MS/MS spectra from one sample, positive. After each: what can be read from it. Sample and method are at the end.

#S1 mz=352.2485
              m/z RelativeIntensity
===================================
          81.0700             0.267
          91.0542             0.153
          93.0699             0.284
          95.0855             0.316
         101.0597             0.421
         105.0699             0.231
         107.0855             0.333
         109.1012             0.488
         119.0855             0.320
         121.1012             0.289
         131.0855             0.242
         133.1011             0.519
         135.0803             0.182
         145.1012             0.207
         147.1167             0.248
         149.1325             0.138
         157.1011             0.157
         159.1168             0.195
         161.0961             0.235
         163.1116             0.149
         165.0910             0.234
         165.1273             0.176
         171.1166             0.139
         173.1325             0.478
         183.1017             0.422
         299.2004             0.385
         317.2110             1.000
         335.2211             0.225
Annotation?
Likely formula C20H30O4 ([M+NH4]+, ion C20H34NO4+). Estimated probability 0.98. Retention 584 s.
Assigned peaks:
- 335.2211 C20H31O4+ (loss of NH3)
- 317.2110 C20H29O3+ (loss of H2O + NH3)
- 299.2004 C20H27O2+ (loss of 2 H2O + NH3)
- 183.1017 C10H15O3+ (loss of C10H19NO)
- 173.1325 C13H17+ (loss of C7H17NO4)
- 171.1166 C13H15+ (loss of C7H19NO4)
- 165.1273 C11H17O+ (loss of C9H17NO3)
- 165.0910 C10H13O2+ (loss of C10H21NO2)
- 163.1116 C11H15O+ (loss of C9H19NO3)
- 161.0961 C11H13O+ (loss of C9H21NO3)
- 159.1168 C12H15+ (loss of C8H19NO4)
- 157.1011 C12H13+ (loss of C8H21NO4)
- 149.1325 C11H17+
- 147.1167 C11H15+
- 145.1012 C11H13+
- 135.0803 C9H11O+
- 131.0855 C10H11+
- 119.0855 C9H11+
- 109.1012 C8H13+
- 107.0855 C8H11+
- 105.0699 C8H9+
- 101.0597 C5H9O2+
- 95.0855 C7H11+
- 93.0699 C7H9+
- 91.0542 C7H7+
- 81.0700 C6H9+

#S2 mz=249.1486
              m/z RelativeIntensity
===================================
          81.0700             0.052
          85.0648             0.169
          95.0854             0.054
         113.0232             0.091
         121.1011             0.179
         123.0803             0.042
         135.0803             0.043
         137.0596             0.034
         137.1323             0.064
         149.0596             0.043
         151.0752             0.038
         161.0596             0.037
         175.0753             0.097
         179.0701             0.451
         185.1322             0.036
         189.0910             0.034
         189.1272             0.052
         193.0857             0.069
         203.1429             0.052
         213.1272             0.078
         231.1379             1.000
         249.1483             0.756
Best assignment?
Likely formula C15H20O3 ([M+H]+, ion C15H21O3+). Estimated probability 0.77. Retention 586 s.
Assigned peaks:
- 249.1483 C15H21O3+ precursor
- 231.1379 C15H19O2+ (loss of H2O)
- 213.1272 C15H17O+ (loss of 2 H2O)
- 203.1429 C14H19O+ (loss of CH2O2)
- 193.0857 C11H13O3+ (loss of C4H8)
- 189.1272 C13H17O+ (loss of C2H4O2)
- 179.0701 C10H11O3+ (loss of C5H10)
- 175.0753 C11H11O2+ (loss of C4H10O)
- 149.0596 C9H9O2+ (loss of C6H12O)
- 137.1323 C10H17+ (loss of C5H4O3)
- 135.0803 C9H11O+ (loss of C6H10O2)
- 123.0803 C8H11O+ (loss of C7H10O2)
- 113.0232 C5H5O3+ (loss of C10H16)
- 95.0854 C7H11+ (loss of C8H10O3)
- 85.0648 C5H9O+ (loss of C10H12O2)
- 81.0700 C6H9+ (loss of C9H12O3)

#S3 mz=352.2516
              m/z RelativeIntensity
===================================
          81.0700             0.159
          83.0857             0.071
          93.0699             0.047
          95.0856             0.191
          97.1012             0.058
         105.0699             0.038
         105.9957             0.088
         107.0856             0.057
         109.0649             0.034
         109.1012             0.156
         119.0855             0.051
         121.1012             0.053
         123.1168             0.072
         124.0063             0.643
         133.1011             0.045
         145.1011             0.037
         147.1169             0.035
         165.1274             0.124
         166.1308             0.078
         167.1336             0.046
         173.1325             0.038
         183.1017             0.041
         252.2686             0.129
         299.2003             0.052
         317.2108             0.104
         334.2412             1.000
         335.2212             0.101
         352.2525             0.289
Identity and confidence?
Likely formula C17H37NO4S ([M+H]+, ion C17H38NO4S+). Estimated probability 0.94. Retention 588 s.
Assigned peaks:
- 352.2525 C17H38NO4S+ precursor
- 334.2412 C17H36NO3S+ (loss of H2O)
- 252.2686 C17H34N+ (loss of H4O4S)
- 183.1017 C10H15O3+ (loss of C7H23NOS)
- 165.1274 C11H17O+ (loss of C6H21NO3S)
- 124.0063 C2H6NO3S+
- 123.1168 C9H15+
- 119.0855 C9H11+
- 109.1012 C8H13+
- 107.0856 C8H11+
- 105.9957 C2H4NO2S+
- 97.1012 C7H13+
- 95.0856 C7H11+
- 93.0699 C7H9+
- 83.0857 C6H11+
- 81.0700 C6H9+

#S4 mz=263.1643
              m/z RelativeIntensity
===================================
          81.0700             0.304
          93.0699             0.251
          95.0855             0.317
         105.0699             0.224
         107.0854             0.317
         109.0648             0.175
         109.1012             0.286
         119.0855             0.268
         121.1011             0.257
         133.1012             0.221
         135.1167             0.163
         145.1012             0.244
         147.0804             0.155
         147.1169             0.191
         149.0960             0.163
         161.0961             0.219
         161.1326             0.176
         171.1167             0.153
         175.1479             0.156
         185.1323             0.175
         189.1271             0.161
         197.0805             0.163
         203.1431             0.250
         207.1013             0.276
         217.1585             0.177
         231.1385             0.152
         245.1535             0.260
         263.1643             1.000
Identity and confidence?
Composition C16H23O3+; not identified further. Estimated probability 1.00. Retention 589 s.
Assigned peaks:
- 263.1643 C16H23O3+ precursor
- 245.1535 C16H21O2+ (loss of H2O)
- 231.1385 C15H19O2+ (loss of CH4O)
- 217.1585 C15H21O+ (loss of CH2O2)
- 207.1013 C12H15O3+ (loss of C4H8)
- 203.1431 C14H19O+ (loss of C2H4O2)
- 189.1271 C13H17O+ (loss of C3H6O2)
- 185.1323 C14H17+ (loss of C2H6O3)
- 175.1479 C13H19+ (loss of C3H4O3)
- 171.1167 C13H15+ (loss of C3H8O3)
- 161.1326 C12H17+ (loss of C4H6O3)
- 161.0961 C11H13O+ (loss of C5H10O2)
- 149.0960 C10H13O+ (loss of C6H10O2)
- 147.1169 C11H15+ (loss of C5H8O3)
- 147.0804 C10H11O+ (loss of C6H12O2)
- 145.1012 C11H13+ (loss of C5H10O3)
- 135.1167 C10H15+ (loss of C6H8O3)
- 119.0855 C9H11+ (loss of C7H12O3)
- 109.1012 C8H13+ (loss of C8H10O3)
- 109.0648 C7H9O+ (loss of C9H14O2)
- 107.0854 C8H11+ (loss of C8H12O3)
- 105.0699 C8H9+ (loss of C8H14O3)
- 95.0855 C7H11+ (loss of C9H12O3)
- 93.0699 C7H9+ (loss of C9H14O3)
- 81.0700 C6H9+ (loss of C10H14O3)

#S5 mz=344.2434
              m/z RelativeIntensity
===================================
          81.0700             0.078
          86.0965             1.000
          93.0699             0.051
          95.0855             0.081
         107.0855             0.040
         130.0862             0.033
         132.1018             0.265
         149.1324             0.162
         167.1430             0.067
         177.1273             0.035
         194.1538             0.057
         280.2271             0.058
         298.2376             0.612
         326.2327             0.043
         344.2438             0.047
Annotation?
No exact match. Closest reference: 3-hydroxydecanoyl leucine, CCCCCCCC(O)CC(=O)NC(CC(C)C)C(=O)O ([M+H]+ 302.2326), shifted by +42.0106 (+C2H2O). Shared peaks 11, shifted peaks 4. That gives C18H33NO5 ([M+H]+). The scaffold is a hypothesis. Retention 589 s.
Assigned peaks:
- 344.2438 C18H34NO5+ precursor
- 326.2327 C18H32NO4+ (loss of H2O)
- 298.2376 C17H32NO3+ (loss of CH2O2)
- 280.2271 C17H30NO2+ (loss of CH2O2 + H2O)
- 177.1273 C12H17O+ (loss of C6H17NO4)
- 132.1018 C6H14NO2+
- 130.0862 C6H12NO2+
- 107.0855 C8H11+
- 95.0855 C7H11+
- 93.0699 C7H9+
- 86.0965 C5H12N+
- 81.0700 C6H9+

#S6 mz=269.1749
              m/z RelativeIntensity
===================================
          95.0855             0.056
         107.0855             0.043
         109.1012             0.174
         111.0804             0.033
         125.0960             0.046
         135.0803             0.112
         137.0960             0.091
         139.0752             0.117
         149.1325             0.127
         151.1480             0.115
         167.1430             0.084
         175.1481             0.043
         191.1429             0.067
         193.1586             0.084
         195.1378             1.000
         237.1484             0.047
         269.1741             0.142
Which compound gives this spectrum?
Likely formula C15H24O4 ([M+H]+, ion C15H25O4+). Estimated probability 0.91. Retention 590 s.
Assigned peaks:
- 269.1741 C15H25O4+ precursor
- 237.1484 C14H21O3+ (loss of CH4O)
- 195.1378 C12H19O2+ (loss of C3H6O2)
- 193.1586 C13H21O+ (loss of C2H4O3)
- 191.1429 C13H19O+ (loss of C2H6O3)
- 175.1481 C13H19+ (loss of C2H6O4)
- 167.1430 C11H19O+ (loss of C4H6O3)
- 151.1480 C11H19+ (loss of C4H6O4)
- 149.1325 C11H17+ (loss of C4H8O4)
- 139.0752 C8H11O2+ (loss of C7H14O2)
- 137.0960 C9H13O+ (loss of C6H12O3)
- 135.0803 C9H11O+ (loss of C6H14O3)
- 125.0960 C8H13O+ (loss of C7H12O3)
- 109.1012 C8H13+ (loss of C7H12O4)
- 107.0855 C8H11+ (loss of C7H14O4)
- 95.0855 C7H11+ (loss of C8H14O4)

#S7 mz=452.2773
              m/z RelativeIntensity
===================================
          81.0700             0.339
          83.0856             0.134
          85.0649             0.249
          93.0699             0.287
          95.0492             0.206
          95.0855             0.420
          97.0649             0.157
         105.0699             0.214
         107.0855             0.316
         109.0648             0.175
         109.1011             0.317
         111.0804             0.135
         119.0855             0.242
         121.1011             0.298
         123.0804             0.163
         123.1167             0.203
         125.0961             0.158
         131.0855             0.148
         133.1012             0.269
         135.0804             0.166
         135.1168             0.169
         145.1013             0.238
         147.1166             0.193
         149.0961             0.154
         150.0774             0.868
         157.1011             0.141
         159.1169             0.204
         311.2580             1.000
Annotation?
lysophosphatidylethanolamine; LPE 16:1; C21H42NO7P; [M+H]+. Retention 592 s.
Assigned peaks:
- 311.2580 C19H35O3+ (loss of C2H8NO4P)
- 159.1169 C12H15+
- 157.1011 C12H13+
- 149.0961 C10H13O+
- 147.1166 C11H15+
- 145.1013 C11H13+
- 135.1168 C10H15+
- 135.0804 C9H11O+
- 131.0855 C10H11+
- 125.0961 C8H13O+
- 123.1167 C9H15+
- 123.0804 C8H11O+
- 119.0855 C9H11+
- 111.0804 C7H11O+
- 109.1011 C8H13+
- 109.0648 C7H9O+
- 107.0855 C8H11+
- 105.0699 C8H9+
- 97.0649 C6H9O+
- 95.0855 C7H11+
- 95.0492 C6H7O+
- 93.0699 C7H9+
- 85.0649 C5H9O+
- 83.0856 C6H11+
- 81.0700 C6H9+

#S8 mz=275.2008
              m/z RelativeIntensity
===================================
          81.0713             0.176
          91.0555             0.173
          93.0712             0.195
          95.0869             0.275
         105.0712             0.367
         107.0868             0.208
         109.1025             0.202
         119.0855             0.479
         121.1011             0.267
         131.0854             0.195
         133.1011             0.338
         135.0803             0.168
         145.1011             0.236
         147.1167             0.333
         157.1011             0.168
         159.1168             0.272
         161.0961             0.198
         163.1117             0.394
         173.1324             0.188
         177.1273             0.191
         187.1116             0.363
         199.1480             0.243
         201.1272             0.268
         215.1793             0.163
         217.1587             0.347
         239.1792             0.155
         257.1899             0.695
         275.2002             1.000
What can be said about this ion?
Composition C18H27O2+; not identified further. Estimated probability 1.00. Retention 593 s.
Assigned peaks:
- 275.2002 C18H27O2+ precursor
- 257.1899 C18H25O+ (loss of H2O)
- 239.1792 C18H23+ (loss of 2 H2O)
- 217.1587 C15H21O+ (loss of C3H6O)
- 215.1793 C16H23+ (loss of C2H4O2)
- 201.1272 C14H17O+ (loss of C4H10O)
- 199.1480 C15H19+ (loss of C3H8O2)
- 187.1116 C13H15O+ (loss of C5H12O)
- 177.1273 C12H17O+ (loss of C6H10O)
- 173.1324 C13H17+ (loss of C5H10O2)
- 163.1117 C11H15O+ (loss of C7H12O)
- 161.0961 C11H13O+ (loss of C7H14O)
- 159.1168 C12H15+ (loss of C6H12O2)
- 157.1011 C12H13+ (loss of C6H14O2)
- 147.1167 C11H15+ (loss of C7H12O2)
- 145.1011 C11H13+ (loss of C7H14O2)
- 135.0803 C9H11O+ (loss of C9H16O)
- 131.0854 C10H11+ (loss of C8H16O2)
- 119.0855 C9H11+ (loss of C9H16O2)

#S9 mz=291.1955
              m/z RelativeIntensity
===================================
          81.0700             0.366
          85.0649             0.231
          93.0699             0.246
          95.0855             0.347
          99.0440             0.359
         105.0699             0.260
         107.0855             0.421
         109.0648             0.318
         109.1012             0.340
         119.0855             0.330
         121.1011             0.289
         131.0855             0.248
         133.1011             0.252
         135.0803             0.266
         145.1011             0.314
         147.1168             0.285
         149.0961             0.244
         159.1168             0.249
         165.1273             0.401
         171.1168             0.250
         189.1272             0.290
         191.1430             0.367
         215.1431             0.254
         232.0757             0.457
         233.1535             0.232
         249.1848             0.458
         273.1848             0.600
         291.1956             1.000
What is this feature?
Composition C18H27O3+; not identified further. Estimated probability 1.00. Retention 593 s.
Assigned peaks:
- 291.1956 C18H27O3+ precursor
- 273.1848 C18H25O2+ (loss of H2O)
- 249.1848 C16H25O2+ (loss of C2H2O)
- 233.1535 C15H21O2+ (loss of C3H6O)
- 215.1431 C15H19O+ (loss of C3H8O2)
- 191.1430 C13H19O+ (loss of C5H8O2)
- 189.1272 C13H17O+ (loss of C5H10O2)
- 171.1168 C13H15+ (loss of C5H12O3)
- 165.1273 C11H17O+ (loss of C7H10O2)
- 159.1168 C12H15+ (loss of C6H12O3)
- 149.0961 C10H13O+ (loss of C8H14O2)
- 147.1168 C11H15+ (loss of C7H12O3)
- 145.1011 C11H13+ (loss of C7H14O3)
- 135.0803 C9H11O+ (loss of C9H16O2)
- 131.0855 C10H11+ (loss of C8H16O3)
- 119.0855 C9H11+ (loss of C9H16O3)
- 109.1012 C8H13+ (loss of C10H14O3)
- 109.0648 C7H9O+ (loss of C11H18O2)
- 107.0855 C8H11+ (loss of C10H16O3)
- 105.0699 C8H9+ (loss of C10H18O3)
- 99.0440 C5H7O2+ (loss of C13H20O)
- 95.0855 C7H11+ (loss of C11H16O3)
- 93.0699 C7H9+ (loss of C11H18O3)
- 85.0649 C5H9O+
- 81.0700 C6H9+

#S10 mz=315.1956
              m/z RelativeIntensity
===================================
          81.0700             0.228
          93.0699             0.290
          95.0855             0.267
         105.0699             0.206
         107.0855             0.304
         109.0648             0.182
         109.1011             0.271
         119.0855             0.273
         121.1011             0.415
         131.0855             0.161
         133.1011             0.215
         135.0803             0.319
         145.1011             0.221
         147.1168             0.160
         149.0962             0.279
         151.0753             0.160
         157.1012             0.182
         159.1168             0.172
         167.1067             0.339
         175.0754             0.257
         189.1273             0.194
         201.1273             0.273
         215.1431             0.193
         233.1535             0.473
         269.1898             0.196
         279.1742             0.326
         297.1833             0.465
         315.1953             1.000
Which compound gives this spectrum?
Composition C20H27O3+; not identified further. Estimated probability 1.00. Retention 593 s.
Assigned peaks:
- 315.1953 C20H27O3+ precursor
- 279.1742 C20H23O+ (loss of 2 H2O)
- 269.1898 C19H25O+ (loss of CH2O2)
- 233.1535 C15H21O2+ (loss of C5H6O)
- 215.1431 C15H19O+ (loss of C5H8O2)
- 201.1273 C14H17O+ (loss of C6H10O2)
- 189.1273 C13H17O+ (loss of C7H10O2)
- 175.0754 C11H11O2+ (loss of C9H16O)
- 167.1067 C10H15O2+ (loss of C10H12O)
- 159.1168 C12H15+ (loss of C8H12O3)
- 157.1012 C12H13+ (loss of C8H14O3)
- 151.0753 C9H11O2+ (loss of C11H16O)
- 149.0962 C10H13O+ (loss of C10H14O2)
- 147.1168 C11H15+ (loss of C9H12O3)
- 145.1011 C11H13+ (loss of C9H14O3)
- 135.0803 C9H11O+ (loss of C11H16O2)
- 131.0855 C10H11+ (loss of C10H16O3)
- 119.0855 C9H11+ (loss of C11H16O3)
- 109.1011 C8H13+
- 109.0648 C7H9O+
- 107.0855 C8H11+
- 105.0699 C8H9+
- 95.0855 C7H11+
- 93.0699 C7H9+
- 81.0700 C6H9+

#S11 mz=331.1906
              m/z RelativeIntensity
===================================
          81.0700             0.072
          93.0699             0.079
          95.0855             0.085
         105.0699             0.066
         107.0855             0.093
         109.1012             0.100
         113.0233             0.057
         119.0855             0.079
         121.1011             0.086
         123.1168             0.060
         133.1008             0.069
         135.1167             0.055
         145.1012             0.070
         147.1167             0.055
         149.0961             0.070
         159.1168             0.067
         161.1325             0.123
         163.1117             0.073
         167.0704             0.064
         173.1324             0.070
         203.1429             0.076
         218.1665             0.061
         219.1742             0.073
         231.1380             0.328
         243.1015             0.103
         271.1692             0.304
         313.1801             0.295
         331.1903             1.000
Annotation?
Composition C20H27O4+; not identified further. Estimated probability 1.00. Retention 594 s.
Assigned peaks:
- 331.1903 C20H27O4+ precursor
- 313.1801 C20H25O3+ (loss of H2O)
- 271.1692 C18H23O2+ (loss of C2H4O2)
- 243.1015 C15H15O3+ (loss of C5H12O)
- 231.1380 C15H19O2+ (loss of C5H8O2)
- 219.1742 C15H23O+ (loss of C5H4O3)
- 218.1665 C15H22O+•
- 203.1429 C14H19O+ (loss of C6H8O3)
- 173.1324 C13H17+ (loss of C7H10O4)
- 167.0704 C9H11O3+ (loss of C11H16O)
- 163.1117 C11H15O+ (loss of C9H12O3)
- 161.1325 C12H17+ (loss of C8H10O4)
- 159.1168 C12H15+ (loss of C8H12O4)
- 149.0961 C10H13O+ (loss of C10H14O3)
- 147.1167 C11H15+ (loss of C9H12O4)
- 145.1012 C11H13+ (loss of C9H14O4)
- 135.1167 C10H15+ (loss of C10H12O4)
- 123.1168 C9H15+
- 119.0855 C9H11+
- 113.0233 C5H5O3+
- 109.1012 C8H13+
- 107.0855 C8H11+
- 105.0699 C8H9+
- 95.0855 C7H11+
- 93.0699 C7H9+
- 81.0700 C6H9+

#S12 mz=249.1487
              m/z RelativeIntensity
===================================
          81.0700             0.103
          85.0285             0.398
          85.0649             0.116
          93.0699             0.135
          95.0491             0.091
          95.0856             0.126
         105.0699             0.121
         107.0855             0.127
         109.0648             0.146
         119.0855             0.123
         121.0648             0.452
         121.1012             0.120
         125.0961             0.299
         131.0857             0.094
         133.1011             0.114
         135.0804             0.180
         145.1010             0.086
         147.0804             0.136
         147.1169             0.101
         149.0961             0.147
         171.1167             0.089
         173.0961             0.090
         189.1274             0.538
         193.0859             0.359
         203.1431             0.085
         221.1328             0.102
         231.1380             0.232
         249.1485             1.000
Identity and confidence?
Composition C15H21O3+; not identified further. Estimated probability 1.00. Retention 596 s.
Assigned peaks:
- 249.1485 C15H21O3+ precursor
- 231.1380 C15H19O2+ (loss of H2O)
- 203.1431 C14H19O+ (loss of CH2O2)
- 193.0859 C11H13O3+ (loss of C4H8)
- 189.1274 C13H17O+ (loss of C2H4O2)
- 173.0961 C12H13O+ (loss of C3H8O2)
- 171.1167 C13H15+ (loss of C2H6O3)
- 149.0961 C10H13O+ (loss of C5H8O2)
- 147.1169 C11H15+ (loss of C4H6O3)
- 147.0804 C10H11O+ (loss of C5H10O2)
- 145.1010 C11H13+ (loss of C4H8O3)
- 135.0804 C9H11O+ (loss of C6H10O2)
- 131.0857 C10H11+ (loss of C5H10O3)
- 125.0961 C8H13O+ (loss of C7H8O2)
- 121.0648 C8H9O+ (loss of C7H12O2)
- 119.0855 C9H11+ (loss of C6H10O3)
- 109.0648 C7H9O+ (loss of C8H12O2)
- 107.0855 C8H11+ (loss of C7H10O3)
- 105.0699 C8H9+ (loss of C7H12O3)
- 95.0856 C7H11+ (loss of C8H10O3)
- 95.0491 C6H7O+ (loss of C9H14O2)
- 93.0699 C7H9+ (loss of C8H12O3)
- 85.0649 C5H9O+ (loss of C10H12O2)
- 85.0285 C4H5O2+ (loss of C11H16O)
- 81.0700 C6H9+ (loss of C9H12O3)

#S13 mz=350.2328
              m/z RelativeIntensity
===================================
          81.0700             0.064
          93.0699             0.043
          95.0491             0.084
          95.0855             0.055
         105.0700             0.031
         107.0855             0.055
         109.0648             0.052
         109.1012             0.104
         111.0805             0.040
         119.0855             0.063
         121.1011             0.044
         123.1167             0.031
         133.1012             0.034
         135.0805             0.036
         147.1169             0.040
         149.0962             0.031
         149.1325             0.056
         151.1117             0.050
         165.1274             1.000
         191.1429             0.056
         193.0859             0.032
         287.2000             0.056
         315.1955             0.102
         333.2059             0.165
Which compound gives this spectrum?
Likely formula C20H28O4 ([M+NH4]+, ion C20H32NO4+). Estimated probability 0.97. Retention 596 s.
Assigned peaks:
- 333.2059 C20H29O4+ (loss of NH3)
- 315.1955 C20H27O3+ (loss of H2O + NH3)
- 287.2000 C19H27O2+ (loss of CH5NO2)
- 191.1429 C13H19O+ (loss of C7H13NO3)
- 165.1274 C11H17O+ (loss of C9H15NO3)
- 151.1117 C10H15O+ (loss of C10H17NO3)
- 149.1325 C11H17+
- 119.0855 C9H11+
- 111.0805 C7H11O+
- 109.1012 C8H13+
- 109.0648 C7H9O+
- 107.0855 C8H11+
- 95.0855 C7H11+
- 95.0491 C6H7O+
- 93.0699 C7H9+
- 81.0700 C6H9+

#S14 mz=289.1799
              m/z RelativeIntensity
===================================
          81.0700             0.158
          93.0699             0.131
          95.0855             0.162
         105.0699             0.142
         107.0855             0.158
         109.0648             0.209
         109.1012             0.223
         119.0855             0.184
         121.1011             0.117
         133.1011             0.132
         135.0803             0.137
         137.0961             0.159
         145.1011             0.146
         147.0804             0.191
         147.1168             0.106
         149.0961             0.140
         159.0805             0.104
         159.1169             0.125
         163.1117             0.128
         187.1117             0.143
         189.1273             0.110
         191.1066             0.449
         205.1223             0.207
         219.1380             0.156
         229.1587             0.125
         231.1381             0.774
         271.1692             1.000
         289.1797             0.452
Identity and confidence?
Composition C18H25O3+; not identified further. Estimated probability 1.00. Retention 597 s.
Assigned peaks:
- 289.1797 C18H25O3+ precursor
- 271.1692 C18H23O2+ (loss of H2O)
- 231.1381 C15H19O2+ (loss of C3H6O)
- 229.1587 C16H21O+ (loss of C2H4O2)
- 219.1380 C14H19O2+ (loss of C4H6O)
- 205.1223 C13H17O2+ (loss of C5H8O)
- 191.1066 C12H15O2+ (loss of C6H10O)
- 189.1273 C13H17O+ (loss of C5H8O2)
- 187.1117 C13H15O+ (loss of C5H10O2)
- 163.1117 C11H15O+ (loss of C7H10O2)
- 159.1169 C12H15+ (loss of C6H10O3)
- 159.0805 C11H11O+ (loss of C7H14O2)
- 149.0961 C10H13O+ (loss of C8H12O2)
- 147.1168 C11H15+ (loss of C7H10O3)
- 147.0804 C10H11O+ (loss of C8H14O2)
- 145.1011 C11H13+ (loss of C7H12O3)
- 137.0961 C9H13O+ (loss of C9H12O2)
- 135.0803 C9H11O+ (loss of C9H14O2)
- 119.0855 C9H11+ (loss of C9H14O3)
- 109.1012 C8H13+ (loss of C10H12O3)
- 109.0648 C7H9O+ (loss of C11H16O2)
- 107.0855 C8H11+ (loss of C10H14O3)
- 105.0699 C8H9+ (loss of C10H16O3)
- 95.0855 C7H11+ (loss of C11H14O3)
- 93.0699 C7H9+ (loss of C11H16O3)
- 81.0700 C6H9+

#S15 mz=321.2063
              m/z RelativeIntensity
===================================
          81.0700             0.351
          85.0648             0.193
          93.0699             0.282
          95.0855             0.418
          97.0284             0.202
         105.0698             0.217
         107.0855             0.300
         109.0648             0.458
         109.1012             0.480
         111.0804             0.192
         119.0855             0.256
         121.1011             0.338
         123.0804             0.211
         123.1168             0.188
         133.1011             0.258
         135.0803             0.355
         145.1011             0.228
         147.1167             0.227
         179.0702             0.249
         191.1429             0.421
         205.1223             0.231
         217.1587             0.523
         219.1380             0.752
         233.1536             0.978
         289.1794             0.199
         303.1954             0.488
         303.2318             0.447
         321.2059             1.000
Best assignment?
Composition C19H29O4+; not identified further. Estimated probability 0.99. Retention 598 s.
Assigned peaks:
- 321.2059 C19H29O4+ precursor
- 303.1954 C19H27O3+ (loss of H2O)
- 289.1794 C18H25O3+ (loss of CH4O)
- 233.1536 C15H21O2+ (loss of C4H8O2)
- 219.1380 C14H19O2+ (loss of C5H10O2)
- 217.1587 C15H21O+ (loss of C4H8O3)
- 205.1223 C13H17O2+ (loss of C6H12O2)
- 191.1429 C13H19O+ (loss of C6H10O3)
- 179.0702 C10H11O3+ (loss of C9H18O)
- 147.1167 C11H15+ (loss of C8H14O4)
- 145.1011 C11H13+ (loss of C8H16O4)
- 135.0803 C9H11O+ (loss of C10H18O3)
- 123.1168 C9H15+ (loss of C10H14O4)
- 123.0804 C8H11O+ (loss of C11H18O3)
- 119.0855 C9H11+
- 111.0804 C7H11O+
- 109.1012 C8H13+
- 109.0648 C7H9O+
- 107.0855 C8H11+
- 105.0698 C8H9+
- 97.0284 C5H5O2+
- 95.0855 C7H11+
- 93.0699 C7H9+
- 85.0648 C5H9O+
- 81.0700 C6H9+

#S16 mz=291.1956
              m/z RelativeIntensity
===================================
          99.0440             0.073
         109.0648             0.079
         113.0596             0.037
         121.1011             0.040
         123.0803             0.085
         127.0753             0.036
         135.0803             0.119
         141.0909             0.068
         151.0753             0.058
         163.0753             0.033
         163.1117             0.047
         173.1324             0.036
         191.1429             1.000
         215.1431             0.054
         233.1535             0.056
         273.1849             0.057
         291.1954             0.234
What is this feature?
Composition C18H27O3+; not identified further. Estimated probability 1.00. Retention 599 s.
Assigned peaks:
- 291.1954 C18H27O3+ precursor
- 273.1849 C18H25O2+ (loss of H2O)
- 233.1535 C15H21O2+ (loss of C3H6O)
- 215.1431 C15H19O+ (loss of C3H8O2)
- 191.1429 C13H19O+ (loss of C5H8O2)
- 163.1117 C11H15O+ (loss of C7H12O2)
- 151.0753 C9H11O2+ (loss of C9H16O)
- 141.0909 C8H13O2+ (loss of C10H14O)
- 135.0803 C9H11O+ (loss of C9H16O2)
- 123.0803 C8H11O+ (loss of C10H16O2)
- 109.0648 C7H9O+ (loss of C11H18O2)
- 99.0440 C5H7O2+ (loss of C13H20O)

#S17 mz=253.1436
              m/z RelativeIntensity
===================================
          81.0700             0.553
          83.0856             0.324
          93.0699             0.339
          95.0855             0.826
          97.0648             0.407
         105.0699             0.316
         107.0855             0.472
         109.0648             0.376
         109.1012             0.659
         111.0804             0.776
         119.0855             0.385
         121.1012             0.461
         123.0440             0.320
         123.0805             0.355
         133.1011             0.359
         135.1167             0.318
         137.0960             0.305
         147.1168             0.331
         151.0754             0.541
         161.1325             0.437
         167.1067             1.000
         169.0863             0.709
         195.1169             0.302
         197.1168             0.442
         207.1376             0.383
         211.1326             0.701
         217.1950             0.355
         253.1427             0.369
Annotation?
Composition C14H21O4+; not identified further. Estimated probability 1.00. Retention 599 s.
Assigned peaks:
- 253.1427 C14H21O4+ precursor
- 211.1326 C12H19O3+ (loss of C2H2O)
- 207.1376 C13H19O2+ (loss of CH2O2)
- 197.1168 C11H17O3+ (loss of C3H4O)
- 169.0863 C9H13O3+ (loss of C5H8O)
- 167.1067 C10H15O2+ (loss of C4H6O2)
- 161.1325 C12H17+ (loss of C2H4O4)
- 151.0754 C9H11O2+ (loss of C5H10O2)
- 147.1168 C11H15+ (loss of C3H6O4)
- 137.0960 C9H13O+ (loss of C5H8O3)
- 135.1167 C10H15+ (loss of C4H6O4)
- 123.0805 C8H11O+ (loss of C6H10O3)
- 123.0440 C7H7O2+ (loss of C7H14O2)
- 119.0855 C9H11+ (loss of C5H10O4)
- 111.0804 C7H11O+ (loss of C7H10O3)
- 109.1012 C8H13+ (loss of C6H8O4)
- 109.0648 C7H9O+ (loss of C7H12O3)
- 107.0855 C8H11+ (loss of C6H10O4)
- 105.0699 C8H9+ (loss of C6H12O4)
- 97.0648 C6H9O+ (loss of C8H12O3)
- 95.0855 C7H11+ (loss of C7H10O4)
- 93.0699 C7H9+ (loss of C7H12O4)
- 83.0856 C6H11+ (loss of C8H10O4)
- 81.0700 C6H9+ (loss of C8H12O4)

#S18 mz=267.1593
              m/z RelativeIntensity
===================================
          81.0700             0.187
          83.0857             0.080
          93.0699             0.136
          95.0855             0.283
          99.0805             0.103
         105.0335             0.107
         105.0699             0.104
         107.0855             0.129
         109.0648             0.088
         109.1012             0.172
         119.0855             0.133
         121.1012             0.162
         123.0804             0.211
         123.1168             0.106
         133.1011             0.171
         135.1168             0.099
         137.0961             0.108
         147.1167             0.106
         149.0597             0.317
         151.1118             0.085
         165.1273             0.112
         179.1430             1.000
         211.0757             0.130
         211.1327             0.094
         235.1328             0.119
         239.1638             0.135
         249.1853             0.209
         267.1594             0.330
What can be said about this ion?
Composition C15H23O4+; not identified further. Estimated probability 1.00. Retention 600 s.
Assigned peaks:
- 267.1594 C15H23O4+ precursor
- 239.1638 C14H23O3+ (loss of CO)
- 235.1328 C14H19O3+ (loss of CH4O)
- 211.1327 C12H19O3+ (loss of C3H4O)
- 179.1430 C12H19O+ (loss of C3H4O3)
- 165.1273 C11H17O+ (loss of C4H6O3)
- 151.1118 C10H15O+ (loss of C5H8O3)
- 149.0597 C9H9O2+ (loss of C6H14O2)
- 147.1167 C11H15+ (loss of C4H8O4)
- 137.0961 C9H13O+ (loss of C6H10O3)
- 135.1168 C10H15+ (loss of C5H8O4)
- 123.1168 C9H15+ (loss of C6H8O4)
- 123.0804 C8H11O+ (loss of C7H12O3)
- 119.0855 C9H11+ (loss of C6H12O4)
- 109.1012 C8H13+ (loss of C7H10O4)
- 109.0648 C7H9O+ (loss of C8H14O3)
- 107.0855 C8H11+ (loss of C7H12O4)
- 105.0699 C8H9+ (loss of C7H14O4)
- 105.0335 C7H5O+ (loss of C8H18O3)
- 99.0805 C6H11O+ (loss of C9H12O3)
- 95.0855 C7H11+ (loss of C8H12O4)
- 93.0699 C7H9+ (loss of C8H14O4)
- 83.0857 C6H11+ (loss of C9H12O4)
- 81.0700 C6H9+ (loss of C9H14O4)

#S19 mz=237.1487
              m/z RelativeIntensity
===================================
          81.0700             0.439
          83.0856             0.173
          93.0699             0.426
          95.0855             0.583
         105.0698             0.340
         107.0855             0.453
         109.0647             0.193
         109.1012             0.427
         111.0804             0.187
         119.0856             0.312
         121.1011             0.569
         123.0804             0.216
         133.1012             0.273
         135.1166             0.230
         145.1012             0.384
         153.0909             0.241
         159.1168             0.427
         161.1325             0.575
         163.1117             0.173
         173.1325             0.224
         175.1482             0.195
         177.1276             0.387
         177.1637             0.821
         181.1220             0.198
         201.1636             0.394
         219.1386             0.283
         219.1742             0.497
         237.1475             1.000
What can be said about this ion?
Composition C14H21O3+; not identified further. Estimated probability 1.00. Retention 600 s.
Assigned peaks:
- 237.1475 C14H21O3+ precursor
- 219.1386 C14H19O2+ (loss of H2O)
- 181.1220 C11H17O2+ (loss of C3H4O)
- 177.1276 C12H17O+ (loss of C2H4O2)
- 175.1482 C13H19+ (loss of CH2O3)
- 173.1325 C13H17+ (loss of CH2O2 + H2O)
- 163.1117 C11H15O+ (loss of C3H6O2)
- 161.1325 C12H17+ (loss of C2H4O3)
- 159.1168 C12H15+ (loss of C2H6O3)
- 153.0909 C9H13O2+ (loss of C5H8O)
- 145.1012 C11H13+ (loss of C3H8O3)
- 135.1166 C10H15+ (loss of C4H6O3)
- 123.0804 C8H11O+ (loss of C6H10O2)
- 119.0856 C9H11+ (loss of C5H10O3)
- 111.0804 C7H11O+ (loss of C7H10O2)
- 109.1012 C8H13+ (loss of C6H8O3)
- 109.0647 C7H9O+ (loss of C7H12O2)
- 107.0855 C8H11+ (loss of C6H10O3)
- 105.0698 C8H9+ (loss of C6H12O3)
- 95.0855 C7H11+ (loss of C7H10O3)
- 93.0699 C7H9+ (loss of C7H12O3)
- 83.0856 C6H11+ (loss of C8H10O3)
- 81.0700 C6H9+ (loss of C8H12O3)

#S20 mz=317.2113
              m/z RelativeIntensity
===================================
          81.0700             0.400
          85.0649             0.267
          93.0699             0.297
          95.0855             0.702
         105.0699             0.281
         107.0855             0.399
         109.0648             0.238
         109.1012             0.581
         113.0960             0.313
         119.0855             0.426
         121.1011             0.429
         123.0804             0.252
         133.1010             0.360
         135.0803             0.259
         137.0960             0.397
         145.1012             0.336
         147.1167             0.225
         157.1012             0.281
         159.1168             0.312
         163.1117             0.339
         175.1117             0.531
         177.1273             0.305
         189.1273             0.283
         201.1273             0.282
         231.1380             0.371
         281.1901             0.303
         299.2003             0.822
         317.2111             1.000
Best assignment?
Composition C20H29O3+; not identified further. Estimated probability 1.00. Retention 601 s.
Assigned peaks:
- 317.2111 C20H29O3+ precursor
- 299.2003 C20H27O2+ (loss of H2O)
- 281.1901 C20H25O+ (loss of 2 H2O)
- 231.1380 C15H19O2+ (loss of C5H10O)
- 201.1273 C14H17O+ (loss of C6H12O2)
- 189.1273 C13H17O+ (loss of C7H12O2)
- 177.1273 C12H17O+ (loss of C8H12O2)
- 175.1117 C12H15O+ (loss of C8H14O2)
- 163.1117 C11H15O+ (loss of C9H14O2)
- 159.1168 C12H15+ (loss of C8H14O3)
- 157.1012 C12H13+ (loss of C8H16O3)
- 147.1167 C11H15+ (loss of C9H14O3)
- 145.1012 C11H13+ (loss of C9H16O3)
- 137.0960 C9H13O+ (loss of C11H16O2)
- 135.0803 C9H11O+ (loss of C11H18O2)
- 123.0804 C8H11O+ (loss of C12H18O2)
- 119.0855 C9H11+ (loss of C11H18O3)
- 113.0960 C7H13O+
- 109.1012 C8H13+
- 109.0648 C7H9O+
- 107.0855 C8H11+
- 105.0699 C8H9+
- 95.0855 C7H11+
- 93.0699 C7H9+
- 85.0649 C5H9O+
- 81.0700 C6H9+

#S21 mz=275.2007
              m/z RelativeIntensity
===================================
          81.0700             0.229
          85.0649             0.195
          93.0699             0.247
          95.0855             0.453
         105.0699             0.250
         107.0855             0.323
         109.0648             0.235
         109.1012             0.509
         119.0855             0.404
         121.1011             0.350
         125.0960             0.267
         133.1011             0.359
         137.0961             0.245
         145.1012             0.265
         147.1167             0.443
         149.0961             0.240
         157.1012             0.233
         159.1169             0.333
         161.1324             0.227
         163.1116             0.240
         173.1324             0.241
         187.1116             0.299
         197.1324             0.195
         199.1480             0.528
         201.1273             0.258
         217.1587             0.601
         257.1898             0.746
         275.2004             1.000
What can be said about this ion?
Composition C18H27O2+; not identified further. Estimated probability 1.00. Retention 601 s.
Assigned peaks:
- 275.2004 C18H27O2+ precursor
- 257.1898 C18H25O+ (loss of H2O)
- 217.1587 C15H21O+ (loss of C3H6O)
- 201.1273 C14H17O+ (loss of C4H10O)
- 199.1480 C15H19+ (loss of C3H8O2)
- 197.1324 C15H17+ (loss of C3H10O2)
- 187.1116 C13H15O+ (loss of C5H12O)
- 173.1324 C13H17+ (loss of C5H10O2)
- 163.1116 C11H15O+ (loss of C7H12O)
- 161.1324 C12H17+ (loss of C6H10O2)
- 159.1169 C12H15+ (loss of C6H12O2)
- 157.1012 C12H13+ (loss of C6H14O2)
- 149.0961 C10H13O+ (loss of C8H14O)
- 147.1167 C11H15+ (loss of C7H12O2)
- 145.1012 C11H13+ (loss of C7H14O2)
- 137.0961 C9H13O+ (loss of C9H14O)
- 125.0960 C8H13O+ (loss of C10H14O)
- 119.0855 C9H11+ (loss of C9H16O2)
- 109.1012 C8H13+ (loss of C10H14O2)
- 109.0648 C7H9O+ (loss of C11H18O)
- 107.0855 C8H11+ (loss of C10H16O2)
- 105.0699 C8H9+ (loss of C10H18O2)
- 95.0855 C7H11+ (loss of C11H16O2)
- 93.0699 C7H9+ (loss of C11H18O2)
- 85.0649 C5H9O+ (loss of C13H18O)
- 81.0700 C6H9+ (loss of C12H18O2)

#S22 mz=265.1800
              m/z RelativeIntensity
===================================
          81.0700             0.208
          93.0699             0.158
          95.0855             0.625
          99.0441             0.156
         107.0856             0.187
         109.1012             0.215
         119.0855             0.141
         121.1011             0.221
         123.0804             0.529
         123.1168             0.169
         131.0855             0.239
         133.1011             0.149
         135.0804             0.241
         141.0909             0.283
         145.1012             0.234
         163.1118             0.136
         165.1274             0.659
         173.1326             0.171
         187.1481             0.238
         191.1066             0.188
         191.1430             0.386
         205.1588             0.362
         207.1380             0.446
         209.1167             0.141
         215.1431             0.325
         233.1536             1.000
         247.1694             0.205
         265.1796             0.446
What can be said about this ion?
Composition C16H25O3+; not identified further. Estimated probability 1.00. Retention 602 s.
Assigned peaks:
- 265.1796 C16H25O3+ precursor
- 247.1694 C16H23O2+ (loss of H2O)
- 233.1536 C15H21O2+ (loss of CH4O)
- 215.1431 C15H19O+ (loss of CH6O2)
- 209.1167 C12H17O3+ (loss of C4H8)
- 207.1380 C13H19O2+ (loss of C3H6O)
- 205.1588 C14H21O+ (loss of C2H4O2)
- 191.1430 C13H19O+ (loss of C3H6O2)
- 191.1066 C12H15O2+ (loss of C4H10O)
- 187.1481 C14H19+ (loss of C2H6O3)
- 173.1326 C13H17+ (loss of C3H8O3)
- 165.1274 C11H17O+ (loss of C5H8O2)
- 163.1118 C11H15O+ (loss of C5H10O2)
- 145.1012 C11H13+ (loss of C5H12O3)
- 141.0909 C8H13O2+ (loss of C8H12O)
- 135.0804 C9H11O+ (loss of C7H14O2)
- 131.0855 C10H11+ (loss of C6H14O3)
- 123.1168 C9H15+ (loss of C7H10O3)
- 123.0804 C8H11O+ (loss of C8H14O2)
- 119.0855 C9H11+ (loss of C7H14O3)
- 109.1012 C8H13+ (loss of C8H12O3)
- 107.0856 C8H11+ (loss of C8H14O3)
- 99.0441 C5H7O2+ (loss of C11H18O)
- 95.0855 C7H11+ (loss of C9H14O3)
- 93.0699 C7H9+ (loss of C9H16O3)
- 81.0700 C6H9+ (loss of C10H16O3)

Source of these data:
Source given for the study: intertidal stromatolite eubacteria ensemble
Acquired on: Q Exactive
Preparation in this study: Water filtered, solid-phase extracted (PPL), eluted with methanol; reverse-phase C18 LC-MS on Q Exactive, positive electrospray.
This injection: site: S10; method: C18 reverse phase, positive ESI, Q Exactive; extract: methanol (100%); setting: stromatolite barrage pool; material: pool water (dissolved organic matter)
Data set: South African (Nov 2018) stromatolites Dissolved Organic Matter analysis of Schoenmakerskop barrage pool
